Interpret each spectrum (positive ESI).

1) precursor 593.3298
Mz=575.3536; I=22
Mz=305.1856; I=28
Mz=302.1579; I=22
Mz=301.1548; I=999; ann=C17H21N2O3+
Mz=279.1576; I=25
Mz=273.1598; I=40
Mz=180.1021; I=443; ann=C10H14NO2+
Mz=81.0706; I=26
Result: Composition C33H45N4O6+; not identified further. Likely class: Tetrapyrroles and derivatives. RT 576 s.

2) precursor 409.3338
Mz=391.3213; I=999; ann=C25H43O3+ loss of H2O
Mz=373.3110; I=126; ann=C25H41O2+ loss of 2 H2O
Mz=203.1069; I=62; ann=C13H15O2+
Mz=177.0912; I=54; ann=C11H13O2+
Mz=163.0755; I=330; ann=C10H11O2+
Mz=149.0599; I=216; ann=C9H9O2+
Mz=137.0599; I=151; ann=C8H9O2+
Mz=123.0444; I=940; ann=C7H7O2+
Mz=111.0445; I=91; ann=C6H7O2+
Mz=109.1016; I=99; ann=C8H13+
Mz=97.1017; I=125; ann=C7H13+
Mz=95.0861; I=146; ann=C7H11+
Mz=83.0862; I=128; ann=C6H11+
Mz=81.0706; I=127; ann=C6H9+
Result: Likely formula C25H44O4 ([M+H]+, ion C25H45O4+). Likely class: Fatty Acyls. RT 579 s.

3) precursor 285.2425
Mz=285.2426; I=999; ann=precursor
Mz=231.2108; I=86
Mz=229.2165; I=85
Mz=137.1326; I=69; ann=C10H17+ loss of C7H16O3
Mz=127.1120; I=180; ann=C8H15O+ loss of C9H18O2
Mz=123.1172; I=126; ann=C9H15+ loss of C8H18O3
Mz=111.1173; I=138; ann=C8H15+ loss of C9H18O3
Mz=109.1017; I=240; ann=C8H13+ loss of C9H20O3
Mz=107.0860; I=83; ann=C8H11+ loss of C9H22O3
Mz=97.1018; I=234; ann=C7H13+ loss of C10H20O3
Mz=95.0861; I=298; ann=C7H11+ loss of C10H22O3
Mz=85.1018; I=137; ann=C6H13+
Mz=83.0862; I=184; ann=C6H11+
Mz=81.0706; I=263; ann=C6H9+
Result: Level 3: related to the [M+H]+ ion of 12-Hydroxy lauric acid, O=C(O)CCCCCCCCCCCO, with +C5H8 (+68.0626 Da). That gives C17H32O3 ([M+H]+). The link is tentative. RT 580 s.

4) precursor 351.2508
Mz=351.2511; I=999; ann=precursor
Mz=333.2789; I=127
Mz=319.2272; I=107
Mz=237.1461; I=44; ann=C12H22NaO3+ loss of C7H14O
Mz=223.1307; I=50; ann=C11H20NaO3+ loss of C8H16O
Mz=137.0599; I=25
Mz=123.0444; I=858; ann=C7H7O2+
Mz=109.1017; I=23
Mz=95.0861; I=33
Mz=81.0705; I=25
Result: Composition C19H36NaO4+; not identified further. This ion alone may not settle the call. RT 581 s.

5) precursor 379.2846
Mz=379.2829; I=100; ann=precursor
Mz=361.2741; I=630; ann=C23H37O3+ loss of H2O
Mz=333.2790; I=54; ann=C22H37O2+ loss of CH2O2
Mz=316.2373; I=36
Mz=163.0756; I=42; ann=C10H11O2+
Mz=149.0599; I=44; ann=C9H9O2+
Mz=137.0599; I=32
Mz=123.0444; I=999; ann=C7H7O2+
Mz=111.0444; I=35
Mz=109.1017; I=34
Mz=97.1017; I=22
Mz=95.0861; I=60; ann=C7H11+
Mz=81.0706; I=48; ann=C6H9+
Result: Composition C23H39O4+; not identified further. RT 583 s.

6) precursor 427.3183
Mz=205.1225; I=217; ann=C13H17O2+
Mz=191.1068; I=347; ann=C12H15O2+
Mz=177.0911; I=82; ann=C11H13O2+
Mz=165.0911; I=71; ann=C10H13O2+
Mz=153.1274; I=36
Mz=151.0755; I=999; ann=C9H11O2+
Mz=149.1324; I=37
Mz=149.0963; I=528; ann=C10H13O+
Mz=135.1170; I=80; ann=C10H15+
Mz=123.1171; I=51; ann=C9H15+
Mz=121.1015; I=44; ann=C9H13+
Mz=109.1016; I=98; ann=C8H13+
Mz=95.0861; I=69; ann=C7H11+
Mz=81.0705; I=54; ann=C6H9+
Result: Composition C28H43O3+; not identified further. Likely class: Prenol lipids. RT 584 s.
Candidates for C28H42O3 [M+H]+, with the chance of each: 0.17 13'-Hydroxy-gamma-tocotrienol, CC(=CCCC(C)=CCCC(C)=CCCC1(C)CCc2cc(O)c(C)c(C)c2O1)CO; 0.83 something else

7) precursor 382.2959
Mz=382.2992; I=159; ann=precursor
Mz=364.3223; I=22
Mz=364.2845; I=42; ann=C22H38NO3+ loss of H2O
Mz=341.2071; I=54
Mz=336.3617; I=47
Mz=121.1015; I=25
Mz=120.0660; I=999; ann=C4H10NO3+
Mz=114.0557; I=22
Mz=109.1017; I=42; ann=C8H13+
Mz=102.0555; I=405; ann=C4H8NO2+
Mz=95.0862; I=74; ann=C7H11+
Mz=93.0705; I=21
Mz=89.0425; I=30
Mz=81.0706; I=70; ann=C6H9+
Result: Composition C22H40NO4+; not identified further. RT 584 s.

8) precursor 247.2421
Mz=247.2422; I=999; ann=precursor
Mz=177.1640; I=161; ann=C13H21+ loss of C5H10
Mz=163.1483; I=225; ann=C12H19+ loss of C6H12
Mz=149.1327; I=313; ann=C11H17+ loss of C7H14
Mz=135.1171; I=433; ann=C10H15+ loss of C8H16
Mz=124.0872; I=259
Mz=121.1015; I=420; ann=C9H13+ loss of C9H18
Mz=109.1016; I=213; ann=C8H13+ loss of C10H18
Mz=107.0860; I=257; ann=C8H11+ loss of C10H20
Mz=98.9847; I=207
Mz=95.0861; I=323; ann=C7H11+ loss of C11H20
Mz=93.0705; I=243; ann=C7H9+ loss of C11H22
Mz=81.0706; I=269; ann=C6H9+ loss of C12H22
Mz=79.0549; I=110; ann=C6H7+ loss of C12H24
Result: Composition C18H31+; not identified further. RT 586 s.

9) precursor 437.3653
Mz=419.3525; I=407; ann=C27H47O3+ loss of H2O
Mz=401.3421; I=224; ann=C27H45O2+ loss of 2 H2O
Mz=377.3889; I=42
Mz=177.0912; I=58; ann=C11H13O2+
Mz=163.0755; I=359; ann=C10H11O2+
Mz=149.0599; I=230; ann=C9H9O2+
Mz=137.0599; I=224; ann=C8H9O2+
Mz=123.0444; I=999; ann=C7H7O2+
Mz=111.1173; I=52; ann=C8H15+
Mz=109.1016; I=40; ann=C8H13+
Mz=97.1018; I=118; ann=C7H13+
Mz=95.0861; I=71; ann=C7H11+
Mz=83.0862; I=118; ann=C6H11+
Mz=81.0706; I=61; ann=C6H9+
Result: Likely formula C27H48O4 ([M+H]+, ion C27H49O4+). Likely class: Fatty Acyls. RT 596 s.
Candidates for C27H48O4 [M+H]+, with the chance of each: 0.07 OCCCCCCCCCCCCCCCCCCCC(O)Cc1cc(O)cc(O)c1 (in silico); 0.06 CCCCCCC(O)C(O)CCCCCCCCCCCCCc1cc(O)cc(O)c1 (in silico); 0.87 something else

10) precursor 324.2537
Mz=306.2431; I=999; ann=C19H32NO2+ loss of H2O
Mz=168.0924; I=161
Mz=167.0890; I=149
Mz=150.1279; I=189; ann=C10H16N+ loss of C9H18O3
Mz=125.0964; I=413; ann=C8H13O+ loss of C11H21NO2
Mz=111.0268; I=69
Mz=109.1016; I=87; ann=C8H13+
Mz=107.0860; I=130; ann=C8H11+
Mz=97.1017; I=463; ann=C7H13+
Mz=95.0861; I=164; ann=C7H11+
Mz=93.0705; I=77; ann=C7H9+
Mz=83.0862; I=194; ann=C6H11+
Mz=81.0706; I=511; ann=C6H9+
Mz=79.0549; I=143; ann=C6H7+
Result: Likely formula C19H33NO3 ([M+H]+, ion C19H34NO3+). RT 598 s.

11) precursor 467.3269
Mz=467.3291; I=32; ann=precursor
Mz=421.3217; I=59; ann=C28H41N2O+ loss of CH2O2
Mz=205.0974; I=309; ann=C11H13N2O2+
Mz=188.0708; I=999; ann=C11H10NO2+
Mz=187.0867; I=24
Mz=170.0601; I=23
Mz=159.0919; I=338; ann=C10H11N2+
Mz=146.0602; I=168; ann=C9H8NO+
Mz=144.0810; I=34
Mz=132.0810; I=38
Mz=130.0653; I=58; ann=C9H8N+
Mz=95.0861; I=28
Mz=81.0705; I=28
Result: Likely formula C29H42N2O3 ([M+H]+, ion C29H43N2O3+). Likely class: Carboxylic acids and derivatives. RT 608 s.

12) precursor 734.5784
Mz=572.5251; I=280; ann=C34H70NO5+ loss of C6H10O5
Mz=554.5145; I=999; ann=C34H68NO4+ loss of C6H12O6
Mz=536.5042; I=198; ann=C34H66NO3+ loss of C6H14O7
Mz=518.4938; I=46
Mz=300.2896; I=242; ann=C18H38NO2+
Mz=282.2792; I=812; ann=C18H36NO+
Mz=272.2584; I=68; ann=C16H34NO2+
Mz=270.2794; I=49; ann=C17H36NO+
Mz=265.2527; I=119; ann=C18H33O+
Mz=264.2686; I=399; ann=C18H34N+
Mz=252.2686; I=92; ann=C17H34N+
Mz=95.0861; I=52; ann=C7H11+
Mz=86.0606; I=51; ann=C4H8NO+
Mz=83.0861; I=44; ann=C6H11+
Result: Likely formula C40H79NO10 ([M+H]+, ion C40H80NO10+). Likely class: Sphingolipids. RT 668 s.

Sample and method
Organism: Mus musculus
Acquired on: Q Exactive
Study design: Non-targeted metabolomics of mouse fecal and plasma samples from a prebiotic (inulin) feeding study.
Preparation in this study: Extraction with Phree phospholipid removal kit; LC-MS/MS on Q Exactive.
Treatment: inulin prebiotic
Material: feces
Extract: Phree phospholipid removal kit
Project: Plasma and Fecal Samples
Keywords: metabolomics, plasma
Accession: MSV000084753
